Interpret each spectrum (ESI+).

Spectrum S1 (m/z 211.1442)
211.1441 <100>(C11H19N2O2+ (precursor)) 183.1493 <12>(C10H19N2O+ (loss of CO)) 166.0950 <4> 155.1546 <4>(C9H19N2+ (loss of C2O2))
152.0704 <4>(C8H10NO2+ (loss of C3H9N)) 141.1022 <11>(C7H13N2O+ (loss of C4H6O)) 138.1278 <5>(C9H16N+ (loss of C2H3NO2)) 114.0917 <4>(C6H12NO+ (loss of C5H7NO))
98.0604 <6>(C5H8NO+) 86.0970 <20>(C5H12N+)
Annotation: Likely formula C11H18N2O2 ([M+H]+, ion C11H19N2O2+). Observed at 1.4 min.
Candidates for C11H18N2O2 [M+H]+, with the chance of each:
0.27 Cyclo(proline-leucine), CC(C)CC1NC(=O)C2CCCN2C1=O
0.73 not listed

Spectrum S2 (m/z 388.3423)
259.1902 <6>(C14H27O4+) 241.1797 <5> 147.0651 <85>(C6H11O4+) 129.0547 <100>(C6H9O3+)
111.0443 <60>(C6H7O2+) 101.0601 <39>(C5H9O2+) 83.0497 <5>(C5H7O+)
Annotation: Ion formula C22H46NO4+; adduct and structure open. Class: Fatty Acyls. Observed at 7.8 min.

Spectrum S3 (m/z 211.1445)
211.1440 <100>(C11H19N2O2+ (precursor)) 194.1165 <2> 183.1491 <11>(C10H19N2O+ (loss of CO)) 155.1544 <4>(C9H19N2+ (loss of C2O2))
152.0705 <17>(C8H10NO2+ (loss of C3H9N)) 138.1277 <5>(C9H16N+ (loss of C2H3NO2)) 134.0601 <3>(C8H8NO+ (loss of C3H11NO)) 114.0915 <5>(C6H12NO+ (loss of C5H7NO))
98.0604 <3>(C5H8NO+) 86.0970 <12>(C5H12N+)
Annotation: Ion formula C11H19N2O2+; adduct and structure open. Class: Carboxylic acids and derivatives. Observed at 0.6 min.

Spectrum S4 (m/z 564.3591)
547.3325 <11>(C24H51O13+ (loss of NH3)) 221.1389 <3>(C10H21O5+) 177.1122 <21>(C8H17O4+) 133.0860 <69>(C6H13O3+)
131.0701 <4>(C6H11O3+) 89.0602 <100>(C4H9O2+) 87.0446 <12>(C4H7O2+)
Annotation: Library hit: dodecaethylene glycol; C24H50O13; [M+NH4]+; OCCOCCOCCOCCOCCOCCOCCOCCOCCOCCOCCOCCO. Observed at 3.6 min.

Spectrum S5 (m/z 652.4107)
635.3853 <5>(C28H59O15+ (loss of NH3)) 221.1389 <3>(C10H21O5+) 177.1124 <17>(C8H17O4+) 133.0860 <59>(C6H13O3+)
131.0710 <5>(C6H11O3+) 89.0602 <100>(C4H9O2+) 87.0446 <14>(C4H7O2+)
Annotation: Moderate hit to HO-PEG14-OH, C(COCCOCCOCCOCCOCCOCCO)OCCOCCOCCOCCOCCOCCOCCO; C28H58O15 as [M+NH4]+. The formula is firmer than the structure. Observed at 3.8 min.

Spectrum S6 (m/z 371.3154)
147.0651 <82>(C6H11O4+) 129.0547 <100>(C6H9O3+) 128.0331 <7> 111.0443 <72>(C6H7O2+)
101.0601 <54>(C5H9O2+) 83.0497 <8>(C5H7O+)
Annotation: C22H42O4, seen as [M+H]+. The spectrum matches Di(2-ethylhexyl) adipate, CCCCC(CC)COC(=O)CCCCC(=O)OCC(CC)CCCC (MSI level 2). Observed at 7.8 min.

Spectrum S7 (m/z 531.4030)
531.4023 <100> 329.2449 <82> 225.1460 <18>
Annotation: Unassigned. Observed at 7.2 min.

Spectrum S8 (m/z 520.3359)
503.3060 <14>(C22H47O12+ (loss of NH3)) 221.1378 <4>(C10H21O5+) 177.1122 <20>(C8H17O4+) 133.0860 <68>(C6H13O3+)
131.0705 <4>(C6H11O3+) 89.0602 <100>(C4H9O2+) 87.0447 <10>(C4H7O2+)
Annotation: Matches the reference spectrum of undecaethylene glycol. Formula C22H46O12, ion [M+NH4]+, structure C(COCCOCCOCCOCCOCCOCCOCCOCCOCCO)OCCO. Observed at 3.5 min.

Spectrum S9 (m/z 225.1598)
165.1273 <75>(C11H17O+ (loss of CH4N2O)) 147.1167 <12>(C11H15+ (loss of CH6N2O2)) 141.1021 <45>(C7H13N2O+ (loss of C5H8O)) 137.1324 <100>(C10H17+ (loss of C2H4N2O2))
123.1169 <13>(C9H15+) 123.0806 <24>(C8H11O+) 121.1013 <21>(C9H13+) 98.0968 <97>(C6H12N+)
95.0860 <28>(C7H11+) 81.0704 <21>(C6H9+)
Annotation: Likely formula C12H20N2O2 ([M+H]+, ion C12H21N2O2+). Observed at 5.2 min.

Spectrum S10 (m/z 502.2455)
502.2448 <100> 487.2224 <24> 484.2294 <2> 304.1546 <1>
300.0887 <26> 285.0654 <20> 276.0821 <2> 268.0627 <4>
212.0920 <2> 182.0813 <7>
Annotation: No confident match or formula. Observed at 6.1 min.

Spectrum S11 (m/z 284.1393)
284.1391 <24>(C16H18N3O2+ (precursor)) 266.1386 <4> 170.0600 <12>(C11H8NO+) 132.0808 <7>(C9H10N+)
130.0652 <100>(C9H8N+ indolylmethyl (quinolinium))
Annotation: Level 2: cyclo(L-Trp-L-Pro) | C16H17N3O2 | [M+H]+ | O=C1NC(Cc2c[nH]c3ccccc23)C(=O)N2CCCC12. Observed at 4.0 min.

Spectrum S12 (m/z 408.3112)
372.2896 <19>(C24H38NO2+ (loss of 2 H2O)) 354.2788 <100>(C24H36NO+ (loss of 3 H2O)) 337.2522 <73>(C24H33O+ (loss of H9NO3)) 319.2417 <37>(C24H31+ (loss of H11NO4))
227.1430 <17> 213.1636 <13>(C16H21+) 209.1323 <23>(C16H17+) 199.1480 <11>(C15H19+)
159.1167 <9>(C12H15+) 100.0774 <15>
Annotation: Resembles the [M+H]+ spectrum of glycocholic acid (CC(CCC(=O)NCC(=O)O)C1CCC2C3C(O)CC4CC(O)CCC4(C)C3CC(O)C12C, m/z 466.3163); the precursor differs by -C2H2O2. That gives C24H41NO4 ([M+H]+). The formula is firmer than the structure. Observed at 5.5 min.

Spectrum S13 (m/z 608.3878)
591.3610 <7> 379.2332 <6> 339.2247 <4> 177.1122 <20>(C8H17O4+)
175.0963 <4> 133.0860 <60>(C6H13O3+) 131.0705 <4> 89.0602 <100>(C4H9O2+)
87.0446 <12>(C4H7O2+)
Annotation: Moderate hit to HO-PEG13-OH, C(COCCOCCOCCOCCOCCOCCOCCOCCOCCOCCO)OCCOCCO; C26H54O14 as [M+NH4]+. The formula is firmer than the structure. Observed at 3.7 min.

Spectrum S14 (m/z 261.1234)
261.1231 <81>(C14H17N2O3+ (precursor)) 243.1125 <5> 233.1282 <13> 215.1177 <29>(C13H15N2O+ (loss of CH2O2))
187.1228 <21>(C12H15N2+ (loss of C2H2O3)) 170.0963 <7>(C12H12N+ (loss of C2H5NO3)) 170.0685 <4> 160.1120 <3>(C11H14N+)
120.0809 <100>(C8H10N+) 86.0605 <40>(C4H8NO+)
Annotation: [M+H]+ of C14H16N2O3. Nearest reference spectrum cyclo(-L-Phe-D-6-Hyp), O=C1C(Cc2ccccc2)NC(=O)C2(O)CCCN12; the fit is partial, so an isomer is as likely. Observed at 3.1 min.

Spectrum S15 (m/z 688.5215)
688.5136 <4>(C34H74NO12+ (precursor)) 503.3062 <16>(C22H47O12+) 221.1382 <3>(C10H21O5+) 177.1121 <23>(C8H17O4+)
133.0860 <68>(C6H13O3+) 131.0703 <4>(C6H11O3+) 89.0602 <100>(C4H9O2+) 87.0446 <9>(C4H7O2+)
Annotation: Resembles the [M+NH4]+ spectrum of Polidocanol (CCCCCCCCCCCCOCCOCCOCCOCCOCCOCCOCCOCCOCCO, m/z 600.4681); the precursor differs by +C4H8O2. Ion C34H74NO12+, neutral C34H70O12. Treat the relationship as a lead only. Observed at 6.8 min.

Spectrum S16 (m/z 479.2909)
479.2909 <100>(C29H39N2O4+ (precursor)) 461.2784 <55>(C29H37N2O3+ (loss of H2O)) 443.2699 <26> 281.1905 <41>(C20H25O+)
263.1780 <33> 253.1946 <41>(C19H25+) 193.0986 <26>(C10H13N2O2+) 183.0765 <41>(C8H11N2O3+)
139.0865 <65>(C7H11N2O+) 109.1013 <38>(C8H13+)
Annotation: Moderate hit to Ikarugamycin, CCC1C(C)CC2C1C=CC1C3CC=CC(=O)NCCCc4[nH]c(O)c(c4O)C(=O)C=CC3CC12; C29H38N2O4 as [M+H]+. The formula is firmer than the structure. Observed at 8.9 min.

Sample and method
Listed for the study as a whole: Streptomyces, Micromonospora, Actinomadura, Verrucosispora
Mass spectrometer: Q Exactive
Medium: medium A1
Extract: ethyl acetate
Strain: PTE-034
Method: Q Exactive, C18, positive mode
Time: 7 days
Material: bacterial culture crude extract
Title: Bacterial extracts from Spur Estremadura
